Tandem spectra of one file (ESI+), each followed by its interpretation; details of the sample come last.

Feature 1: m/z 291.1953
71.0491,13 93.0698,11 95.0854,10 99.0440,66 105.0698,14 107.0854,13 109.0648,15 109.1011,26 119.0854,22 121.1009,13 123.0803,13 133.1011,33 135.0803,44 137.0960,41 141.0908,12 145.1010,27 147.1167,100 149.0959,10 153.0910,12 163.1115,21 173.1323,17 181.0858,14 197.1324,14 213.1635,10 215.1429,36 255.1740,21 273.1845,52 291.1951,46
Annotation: Ion formula C18H27O3+; adduct and structure open. Eluted at 241 s.
Peak formulas, by exact mass: 291.1951: C18H27O3+ precursor; 273.1845: C18H25O2+ (H2O lost); 255.1740: C18H23O+ (2 H2O lost); 215.1429: C15H19O+ (C3H8O2 lost); 213.1635: C16H21+ (C2H6O3 lost); 197.1324: C15H17+ (C3H10O3 lost); 181.0858: C10H13O3+ (C8H14 lost); 173.1323: C13H17+ (C5H10O3 lost); 163.1115: C11H15O+ (C7H12O2 lost); 153.0910: C9H13O2+ (C9H14O lost); 149.0959: C10H13O+ (C8H14O2 lost); 147.1167: C11H15+ (C7H12O3 lost); 145.1010: C11H13+ (C7H14O3 lost); 141.0908: C8H13O2+ (C10H14O lost); 137.0960: C9H13O+ (C9H14O2 lost); 135.0803: C9H11O+ (C9H16O2 lost); 133.1011: C10H13+ (C8H14O3 lost); 123.0803: C8H11O+ (C10H16O2 lost); 121.1009: C9H13+ (C9H14O3 lost); 119.0854: C9H11+ (C9H16O3 lost); 109.1011: C8H13+ (C10H14O3 lost); 109.0648: C7H9O+ (C11H18O2 lost); 107.0854: C8H11+ (C10H16O3 lost); 105.0698: C8H9+ (C10H18O3 lost); 99.0440: C5H7O2+ (C13H20O lost); 95.0854: C7H11+ (C11H16O3 lost); 93.0698: C7H9+ (C11H18O3 lost); 71.0491: C4H7O+

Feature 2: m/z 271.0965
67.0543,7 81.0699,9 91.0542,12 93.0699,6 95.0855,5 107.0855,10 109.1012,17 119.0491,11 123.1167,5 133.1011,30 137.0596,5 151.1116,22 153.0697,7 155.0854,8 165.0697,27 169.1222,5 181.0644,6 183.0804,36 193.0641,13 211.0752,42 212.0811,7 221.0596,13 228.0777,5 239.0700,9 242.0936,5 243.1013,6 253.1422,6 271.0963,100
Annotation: Ion formula C16H15O4+; adduct and structure open. Eluted at 240 s.
Peak formulas, by exact mass: 271.0963: C16H15O4+ precursor; 243.1013: C15H15O3+ (CO lost); 242.0936: C15H14O3+•; 239.0700: C15H11O3+ (CH4O lost); 228.0777: C14H12O3+•; 221.0596: C15H9O2+ (CH6O2 lost); 211.0752: C14H11O2+ (C2H4O2 lost); 193.0641: C14H9O+ (C2H6O3 lost); 183.0804: C13H11O+ (C3H4O3 lost); 181.0644: C13H9O+ (C3H6O3 lost); 165.0697: C13H9+ (C3H6O4 lost); 155.0854: C12H11+ (C4H4O4 lost); 153.0697: C12H9+ (C4H6O4 lost); 137.0596: C8H9O2+ (C8H6O2 lost); 119.0491: C8H7O+ (C8H8O3 lost); 107.0855: C8H11+ (C8H4O4 lost); 93.0699: C7H9+ (C9H6O4 lost); 91.0542: C7H7+ (C9H8O4 lost); 81.0699: C6H9+ (C10H6O4 lost); 67.0543: C5H7+

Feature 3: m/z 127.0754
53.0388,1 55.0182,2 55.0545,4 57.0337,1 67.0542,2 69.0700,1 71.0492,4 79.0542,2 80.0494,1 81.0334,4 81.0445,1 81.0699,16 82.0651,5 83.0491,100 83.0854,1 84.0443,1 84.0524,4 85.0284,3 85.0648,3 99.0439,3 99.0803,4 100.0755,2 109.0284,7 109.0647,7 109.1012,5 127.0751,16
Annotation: Ion formula C7H11O2+; adduct and structure open. Eluted at 237 s.
Peak formulas, by exact mass: 127.0751: C7H11O2+ precursor; 109.0647: C7H9O+ (H2O lost); 83.0491: C5H7O+ (C2H4O lost); 81.0699: C6H9+ (CH2O2 lost); 71.0492: C4H7O+ (C3H4O lost); 55.0545: C4H7+ (C3H4O2 lost)

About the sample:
Source given for the study: built environment
Acquired on: Q Exactive
Preparation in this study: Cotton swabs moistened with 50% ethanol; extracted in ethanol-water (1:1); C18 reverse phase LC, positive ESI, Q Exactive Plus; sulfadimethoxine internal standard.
Method: C18 positive ESI Q Exactive Plus
Surface location: fridge handle
Material: metal surface swab
Extract: 50% ethanol
Setting: office building
Study: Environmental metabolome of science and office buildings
